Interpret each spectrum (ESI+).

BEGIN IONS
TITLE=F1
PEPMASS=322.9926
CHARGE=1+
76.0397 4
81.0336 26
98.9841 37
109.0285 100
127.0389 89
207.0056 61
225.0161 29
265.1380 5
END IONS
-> The ion is C6H13O11P2+. Retention 0.5 min.
Possible structures for C6H14O12P2 [M+H-H2O]+ (probability): Fosfructose, O=P(O)(O)OCC1OC(O)(COP(=O)(O)O)C(O)C1O 30%; 1,6-di-O-phosphono-fructose, O=C(COP(=O)(O)O)C(O)C(O)C(O)COP(=O)(O)O 7%; something else 63%
Annotated peaks: m/z 81.0336 C5H5O+; m/z 98.9841 H4O4P+; m/z 109.0285 C6H5O2+; m/z 127.0389 C6H7O3+ (loss of H6O8P2); m/z 225.0161 C6H10O7P+ (loss of H3PO4)

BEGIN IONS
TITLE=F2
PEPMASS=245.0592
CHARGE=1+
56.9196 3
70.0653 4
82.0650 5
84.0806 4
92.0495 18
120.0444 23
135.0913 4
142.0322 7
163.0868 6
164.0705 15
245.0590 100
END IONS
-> Likely formula C9H12N2O4S ([M+H]+, ion C9H13N2O4S+). Retention 0.5 min.
Annotated peaks: m/z 70.0653 C4H8N+ (loss of C5H5NO4S); m/z 82.0650 C5H8N+ (loss of C4H5NO4S); m/z 84.0806 C5H10N+ (loss of C4H3NO4S); m/z 92.0495 C6H6N+ (loss of C3H7NO4S); m/z 120.0444 C7H6NO+ (loss of C2H7NO3S); m/z 135.0913 C8H11N2+ (loss of CH2O4S); m/z 142.0322 C6H8NOS+ (loss of C3H5NO3); m/z 163.0868 C9H11N2O+ (loss of H2O3S); m/z 164.0705 C9H10NO2+ (loss of H3NO2S); m/z 245.0590 C9H13N2O4S+ (precursor)

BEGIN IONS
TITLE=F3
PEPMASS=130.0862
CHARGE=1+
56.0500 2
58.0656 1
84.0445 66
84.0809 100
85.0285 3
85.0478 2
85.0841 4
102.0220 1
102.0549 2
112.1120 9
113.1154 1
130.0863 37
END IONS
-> The ion is C6H12NO2+. Retention 0.2 min.
Annotated peaks: m/z 84.0445 C4H6NO+ (loss of C2H6O); m/z 84.0809 C5H10N+ (loss of CH2O2); m/z 130.0863 C6H12NO2+ (precursor)

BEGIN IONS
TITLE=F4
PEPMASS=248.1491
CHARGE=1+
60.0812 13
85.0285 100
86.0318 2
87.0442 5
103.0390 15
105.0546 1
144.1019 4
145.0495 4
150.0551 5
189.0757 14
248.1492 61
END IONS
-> C11H21NO5, seen as [M+H]+: CAR 4:0;O. The places of the oxygens and of any double bond are not determined. Retention 0.3 min.
Annotated peaks: m/z 60.0812 C3H10N+ (loss of C8H12O5); m/z 85.0285 C4H5O2+ (loss of C7H17NO3); m/z 103.0390 C4H7O3+ (loss of C7H15NO2); m/z 144.1019 C7H14NO2+ (loss of C4H8O3); m/z 189.0757 C8H13O5+ (loss of C3H9N); m/z 248.1492 C11H22NO5+ (precursor)

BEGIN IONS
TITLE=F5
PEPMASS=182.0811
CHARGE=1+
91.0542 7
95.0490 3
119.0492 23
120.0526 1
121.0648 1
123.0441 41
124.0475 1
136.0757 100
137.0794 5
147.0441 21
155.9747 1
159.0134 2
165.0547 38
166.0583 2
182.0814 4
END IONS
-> Level 2: Tyrosine | C9H11NO3 | [M+H]+ | c1(CC(N)C(=O)O)ccc(O)cc1. Retention 0.4 min.
Annotated peaks: m/z 91.0542 C7H7+ (loss of C2H5NO3); m/z 95.0490 C6H7O+ (loss of C3H5NO2); m/z 119.0492 C8H7O+ (loss of CH5NO2); m/z 121.0648 C8H9O+ (loss of CH3NO2); m/z 123.0441 C7H7O2+ (loss of C2H5NO); m/z 136.0757 C8H10NO+ (loss of CH2O2); m/z 147.0441 C9H7O2+ (loss of H2O + NH3); m/z 165.0547 C9H9O3+ (loss of NH3); m/z 182.0814 C9H12NO3+ (precursor)

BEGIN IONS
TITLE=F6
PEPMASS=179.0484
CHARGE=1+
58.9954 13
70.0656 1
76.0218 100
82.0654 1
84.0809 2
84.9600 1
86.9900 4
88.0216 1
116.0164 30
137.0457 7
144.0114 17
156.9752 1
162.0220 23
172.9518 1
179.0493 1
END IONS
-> Level 2: Cys-gly | C5H10N2O3S | [M+H]+ | NC(CS)C(O)=NCC(=O)O. Retention 0.3 min.
Annotated peaks: m/z 58.9954 C2H3S+ (loss of C3H8N2O3); m/z 76.0218 C2H6NS+ (loss of C3H5NO3); m/z 86.9900 C3H3OS+ (loss of C2H8N2O2); m/z 116.0164 C4H6NOS+ (loss of CH5NO2); m/z 144.0114 C5H6NO2S+ (loss of H2O + NH3); m/z 162.0220 C5H8NO3S+ (loss of NH3); m/z 179.0493 C5H11N2O3S+ (precursor)

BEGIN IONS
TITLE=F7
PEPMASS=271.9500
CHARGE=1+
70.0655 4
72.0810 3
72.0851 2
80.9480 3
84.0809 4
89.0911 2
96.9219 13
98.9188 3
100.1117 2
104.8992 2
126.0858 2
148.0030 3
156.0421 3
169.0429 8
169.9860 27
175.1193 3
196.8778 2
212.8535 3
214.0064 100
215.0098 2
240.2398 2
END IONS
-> Unknown. Retention 0.3 min.

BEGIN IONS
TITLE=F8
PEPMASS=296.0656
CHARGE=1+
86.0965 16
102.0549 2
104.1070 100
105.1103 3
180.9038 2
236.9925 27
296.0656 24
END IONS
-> Best structure, with high confidence: Glycero-3-phosphocholine, C[N+](C)(C)CCOP(=O)([O-])OCC(O)CO (C8H20NO6P, [M+K]+). Retention 0.3 min.
Possible structures for C8H20NO6P [M+K]+ (probability): Glycero-3-phosphocholine, C[N+](C)(C)CCOP(=O)([O-])OCC(O)CO 95%; something else 5%
Annotated peaks: m/z 86.0965 C5H12N+; m/z 104.1070 C5H14NO+ choline; m/z 236.9925 C5H11KO6P+ (loss of C3H9N); m/z 296.0656 C8H20KNO6P+ (precursor)

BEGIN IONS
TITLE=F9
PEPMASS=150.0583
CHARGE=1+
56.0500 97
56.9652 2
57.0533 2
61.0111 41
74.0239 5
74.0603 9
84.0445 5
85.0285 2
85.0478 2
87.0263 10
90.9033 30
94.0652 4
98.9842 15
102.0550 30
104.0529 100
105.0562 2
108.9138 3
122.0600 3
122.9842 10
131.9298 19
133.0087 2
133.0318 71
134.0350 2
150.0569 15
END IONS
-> Methionine, C5H11NO2S, [M+H]+, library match (level 2). SMILES CSCCC(N)C(=O)O. Retention 0.3 min.
Annotated peaks: m/z 56.0500 C3H6N+ (loss of C2H6O2S); m/z 61.0111 C2H5S+ (loss of C3H7NO2); m/z 74.0239 C2H4NO2+ (loss of C3H8S); m/z 74.0603 C3H8NO+ (loss of C2H4OS); m/z 84.0445 C4H6NO+ (loss of CH6OS); m/z 85.0285 C4H5O2+ (loss of CH7NS); m/z 87.0263 C4H7S+ (loss of CH5NO2); m/z 102.0550 C4H8NO2+ (loss of CH4S); m/z 104.0529 C4H10NS+ (loss of CH2O2); m/z 133.0318 C5H9O2S+ (loss of NH3); m/z 150.0569 C5H12NO2S+ (precursor)

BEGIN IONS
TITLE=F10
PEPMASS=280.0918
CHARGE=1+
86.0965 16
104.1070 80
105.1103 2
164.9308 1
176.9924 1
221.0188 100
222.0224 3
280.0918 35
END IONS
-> Best structure, with high confidence: Glycero-3-phosphocholine, C[N+](C)(C)CCOP(=O)([O-])OCC(O)CO (C8H20NO6P, [M+Na]+). Retention 0.3 min.
Possible structures for C8H20NO6P [M+Na]+ (probability): Glycero-3-phosphocholine, C[N+](C)(C)CCOP(=O)([O-])OCC(O)CO 98%; something else 2%
Annotated peaks: m/z 86.0965 C5H12N+ (loss of C3H8NaO6P); m/z 104.1070 C5H14NO+ choline; m/z 221.0188 C5H11NaO6P+ (loss of C3H9N); m/z 280.0918 C8H20NNaO6P+ (precursor)

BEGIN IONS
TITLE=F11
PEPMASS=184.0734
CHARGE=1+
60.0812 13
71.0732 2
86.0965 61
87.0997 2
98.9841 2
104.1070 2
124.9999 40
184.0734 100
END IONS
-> Phosphocholine, C5H15NO4P, [M]+, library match (level 2). SMILES C[N+](C)(C)CCOP(=O)(O)O. Retention 0.3 min.
Annotated peaks: m/z 60.0812 C3H10N+ protonated trimethylamine; m/z 86.0965 C5H12N+ (loss of H3PO4); m/z 98.9841 H4O4P+ (loss of C5H11N); m/z 104.1070 C5H14NO+ choline; m/z 124.9999 C2H6O4P+ (loss of C3H9N); m/z 184.0734 C5H15NO4P+ (precursor)

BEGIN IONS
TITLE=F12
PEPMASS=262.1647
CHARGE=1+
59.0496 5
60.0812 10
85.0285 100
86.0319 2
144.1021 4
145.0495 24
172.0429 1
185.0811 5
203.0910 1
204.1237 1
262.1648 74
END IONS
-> acylcarnitine; CAR 5:0;O; C12H23NO5; [M+H]+. Retention 0.4 min.
Annotated peaks: m/z 59.0496 C3H7O+; m/z 60.0812 C3H10N+; m/z 85.0285 C4H5O2+ (loss of C8H19NO3); m/z 144.1021 C7H14NO2+ (loss of C5H10O3); m/z 145.0495 C6H9O4+ (loss of C6H15NO); m/z 185.0811 C9H13O4+ (loss of C3H11NO); m/z 262.1648 C12H24NO5+ (precursor)

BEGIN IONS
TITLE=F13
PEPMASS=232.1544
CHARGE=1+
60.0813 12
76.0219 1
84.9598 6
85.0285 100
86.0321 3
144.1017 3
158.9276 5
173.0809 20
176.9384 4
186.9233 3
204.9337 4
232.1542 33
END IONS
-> CAR 4:0, C11H21NO4, [M+H]+; acylcarnitine by its class-specific fragments. Retention 0.6 min.
Annotated peaks: m/z 60.0813 C3H10N+ (loss of C8H12O4); m/z 85.0285 C4H5O2+ (loss of C7H17NO2); m/z 173.0809 C8H13O4+ (loss of C3H9N); m/z 232.1542 C11H22NO4+ (precursor)

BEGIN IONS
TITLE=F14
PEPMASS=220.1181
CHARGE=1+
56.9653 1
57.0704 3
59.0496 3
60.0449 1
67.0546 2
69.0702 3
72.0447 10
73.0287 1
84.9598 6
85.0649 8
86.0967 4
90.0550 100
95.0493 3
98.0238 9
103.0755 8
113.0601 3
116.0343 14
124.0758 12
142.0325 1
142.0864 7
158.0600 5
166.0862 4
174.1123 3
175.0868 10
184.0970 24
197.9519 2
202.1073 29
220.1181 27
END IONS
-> [M+H]+, C9H17NO5, CC(C)(CO)C(O)C(=O)NCCC(=O)O, pantothenic acid [level 2]. Retention 0.5 min.
Annotated peaks: m/z 57.0704 C4H9+ (loss of C5H9NO5); m/z 59.0496 C3H7O+ (loss of C6H11NO4); m/z 67.0546 C5H7+ (loss of C4H11NO5); m/z 69.0702 C5H9+ (loss of C4H9NO5); m/z 72.0447 C3H6NO+ (loss of C6H12O4); m/z 73.0287 C3H5O2+ (loss of C6H13NO3); m/z 85.0649 C5H9O+ (loss of C4H9NO4); m/z 86.0967 C5H12N+ (loss of C4H6O5); m/z 90.0550 C3H8NO2+ (loss of C6H10O3); m/z 95.0493 C6H7O+ (loss of C3H11NO4); m/z 98.0238 C4H4NO2+ (loss of C5H14O3); m/z 103.0755 C5H11O2+ (loss of C4H7NO3); m/z 113.0601 C6H9O2+ (loss of C3H9NO3); m/z 116.0343 C4H6NO3+ (loss of C5H12O2); m/z 124.0758 C7H10NO+ (loss of C2H8O4); m/z 142.0864 C7H12NO2+ (loss of C2H6O3); m/z 166.0862 C9H12NO2+ (loss of 3 H2O); m/z 174.1123 C8H16NO3+ (loss of CH2O2); m/z 184.0970 C9H14NO3+ (loss of 2 H2O); m/z 202.1073 C9H16NO4+ (loss of H2O); m/z 220.1181 C9H18NO5+ (precursor)

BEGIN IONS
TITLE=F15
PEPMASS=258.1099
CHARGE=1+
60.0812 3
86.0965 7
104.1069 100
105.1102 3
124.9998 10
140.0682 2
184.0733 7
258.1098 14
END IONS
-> [M]+, C8H21NO6P, C[N+](C)(C)CCOP(=O)(O)OCC(O)CO, Glycero-3-phosphocholine [level 2]. Retention 0.3 min.
Annotated peaks: m/z 60.0812 C3H10N+ (loss of C5H11O6P); m/z 86.0965 C5H12N+ (loss of C3H9O6P); m/z 104.1069 C5H14NO+ (loss of C3H7O5P); m/z 124.9998 C2H6O4P+ (loss of C6H15NO2); m/z 184.0733 C5H15NO4P+ (loss of C3H6O2); m/z 258.1098 C8H21NO6P+ (precursor)

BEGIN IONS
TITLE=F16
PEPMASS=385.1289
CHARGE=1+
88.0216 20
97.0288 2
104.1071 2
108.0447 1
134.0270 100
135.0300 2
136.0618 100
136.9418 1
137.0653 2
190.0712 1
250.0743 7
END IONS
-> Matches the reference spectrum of S-adenosylhomocysteine. Formula C14H20N6O5S, ion [M+H]+, structure Nc1ncnc2c1ncn2C1OC(CSCCC(N)C(=O)O)C(O)C1O. Retention 0.3 min.
Annotated peaks: m/z 88.0216 C3H6NS+; m/z 97.0288 C5H5O2+; m/z 134.0270 C4H8NO2S+; m/z 136.0618 C5H6N5+ protonated adenine; m/z 250.0743 C9H16NO5S+ (loss of C5H5N5)

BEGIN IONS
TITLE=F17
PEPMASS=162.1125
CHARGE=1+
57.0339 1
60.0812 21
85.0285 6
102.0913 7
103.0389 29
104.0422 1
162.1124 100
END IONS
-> The ion is C7H16NO3+. Retention 0.3 min.
Annotated peaks: m/z 60.0812 C3H10N+ (loss of C4H6O3); m/z 85.0285 C4H5O2+ (loss of C3H11NO); m/z 102.0913 C5H12NO+ (loss of C2H4O2); m/z 103.0389 C4H7O3+ (loss of C3H9N); m/z 162.1124 C7H16NO3+ (precursor)

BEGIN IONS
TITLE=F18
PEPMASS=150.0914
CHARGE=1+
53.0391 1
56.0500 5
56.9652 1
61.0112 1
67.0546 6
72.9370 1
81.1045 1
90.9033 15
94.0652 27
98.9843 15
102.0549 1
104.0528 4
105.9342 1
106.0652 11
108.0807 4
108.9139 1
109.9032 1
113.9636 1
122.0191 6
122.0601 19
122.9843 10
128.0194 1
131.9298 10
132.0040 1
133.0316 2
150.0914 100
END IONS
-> The ion is C9H12NO+. Retention 0.4 min.
Annotated peaks: m/z 56.0500 C3H6N+ (loss of C6H6O); m/z 67.0546 C5H7+ (loss of C4H5NO); m/z 94.0652 C6H8N+ (loss of C3H4O); m/z 106.0652 C7H8N+ (loss of C2H4O); m/z 108.0807 C7H10N+ (loss of C2H2O); m/z 122.0601 C7H8NO+ (loss of C2H4); m/z 150.0914 C9H12NO+ (precursor)

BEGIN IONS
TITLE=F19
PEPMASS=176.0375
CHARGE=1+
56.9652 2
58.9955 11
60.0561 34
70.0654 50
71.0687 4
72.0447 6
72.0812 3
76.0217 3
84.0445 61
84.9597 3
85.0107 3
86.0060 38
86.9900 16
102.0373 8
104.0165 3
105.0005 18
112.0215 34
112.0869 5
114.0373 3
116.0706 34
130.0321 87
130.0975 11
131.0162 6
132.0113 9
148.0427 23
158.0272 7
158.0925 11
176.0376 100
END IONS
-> The ion is C6H10NO3S+. Retention 0.4 min.
Annotated peaks: m/z 58.9955 C2H3S+ (loss of C4H7NO3); m/z 70.0654 C4H8N+ (loss of C2H2O3S); m/z 72.0447 C3H6NO+ (loss of C3H4O2S); m/z 84.0445 C4H6NO+ (loss of C2H4O2S); m/z 86.0060 C3H4NS+ (loss of C3H6O3); m/z 86.9900 C3H3OS+ (loss of C3H7NO2); m/z 102.0373 C4H8NS+ (loss of C2H2O3); m/z 105.0005 C3H5O2S+ (loss of C3H5NO); m/z 112.0215 C5H6NS+ (loss of CH2O2 + H2O); m/z 116.0706 C5H10NO2+ (loss of COS); m/z 130.0321 C5H8NOS+ (loss of CH2O2); m/z 131.0162 C5H7O2S+ (loss of CH3NO); m/z 132.0113 C4H6NO2S+ (loss of C2H4O); m/z 148.0427 C5H10NO2S+ (loss of CO); m/z 158.0272 C6H8NO2S+ (loss of H2O); m/z 176.0376 C6H10NO3S+ (precursor)

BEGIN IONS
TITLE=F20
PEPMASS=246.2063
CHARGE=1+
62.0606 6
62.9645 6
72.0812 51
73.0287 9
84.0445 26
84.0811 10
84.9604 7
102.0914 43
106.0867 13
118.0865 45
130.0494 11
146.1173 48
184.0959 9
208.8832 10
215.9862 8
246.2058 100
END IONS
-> Best ion formula, uncertain: C13H28NO3+. Retention 0.4 min.
Annotated peaks: m/z 62.0606 C2H8NO+ (loss of C11H20O2); m/z 72.0812 C4H10N+ (loss of C9H18O3); m/z 73.0287 C3H5O2+ (loss of C10H23NO); m/z 84.0445 C4H6NO+ (loss of C9H22O2); m/z 84.0811 C5H10N+ (loss of C8H18O3); m/z 102.0914 C5H12NO+ (loss of C8H16O2); m/z 106.0867 C4H12NO2+ (loss of C9H16O); m/z 118.0865 C5H12NO2+ (loss of C8H16O); m/z 146.1173 C7H16NO2+ (loss of C6H12O); m/z 246.2058 C13H28NO3+ (precursor)

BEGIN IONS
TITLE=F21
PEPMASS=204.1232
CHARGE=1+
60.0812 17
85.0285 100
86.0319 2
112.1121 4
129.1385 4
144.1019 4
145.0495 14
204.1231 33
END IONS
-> The ion is C9H18NO4+. Retention 0.3 min.
Annotated peaks: m/z 60.0812 C3H10N+ (loss of C6H8O4); m/z 85.0285 C4H5O2+ (loss of C5H13NO2); m/z 145.0495 C6H9O4+ (loss of C3H9N); m/z 204.1231 C9H18NO4+ (precursor)

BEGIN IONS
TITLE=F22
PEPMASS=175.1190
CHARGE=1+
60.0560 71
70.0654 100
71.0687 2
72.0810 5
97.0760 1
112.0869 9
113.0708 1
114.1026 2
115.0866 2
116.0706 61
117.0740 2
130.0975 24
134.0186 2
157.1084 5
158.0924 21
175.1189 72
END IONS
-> Putatively Arginine (C6H14N4O2, [M+H]+): N=C(N)NCCCC(N)C(=O)O. Retention 0.2 min.
Annotated peaks: m/z 70.0654 C4H8N+ (loss of C2H7N3O2); m/z 72.0810 C4H10N+ (loss of C2H5N3O2); m/z 112.0869 C5H10N3+ (loss of CH5NO2); m/z 113.0708 C5H9N2O+ (loss of CH6N2O); m/z 114.1026 C5H12N3+ (loss of CH3NO2); m/z 115.0866 C5H11N2O+ (loss of CH4N2O); m/z 116.0706 C5H10NO2+ (loss of CH5N3); m/z 130.0975 C5H12N3O+ (loss of CH3NO); m/z 157.1084 C6H13N4O+ (loss of H2O); m/z 158.0924 C6H12N3O2+ (loss of NH3); m/z 175.1189 C6H15N4O2+ (precursor)

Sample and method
Source: Mus musculus
MS platform: Q Exactive
Study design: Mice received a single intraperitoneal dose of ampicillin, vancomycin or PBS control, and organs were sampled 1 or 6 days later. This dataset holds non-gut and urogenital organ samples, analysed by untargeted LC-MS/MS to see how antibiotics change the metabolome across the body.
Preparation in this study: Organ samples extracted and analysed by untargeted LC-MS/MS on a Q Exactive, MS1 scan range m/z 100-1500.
This injection: sex: female; material: lung
Dataset: ABX 3D Mouse Plates 22-28
Keywords: 3DMouse
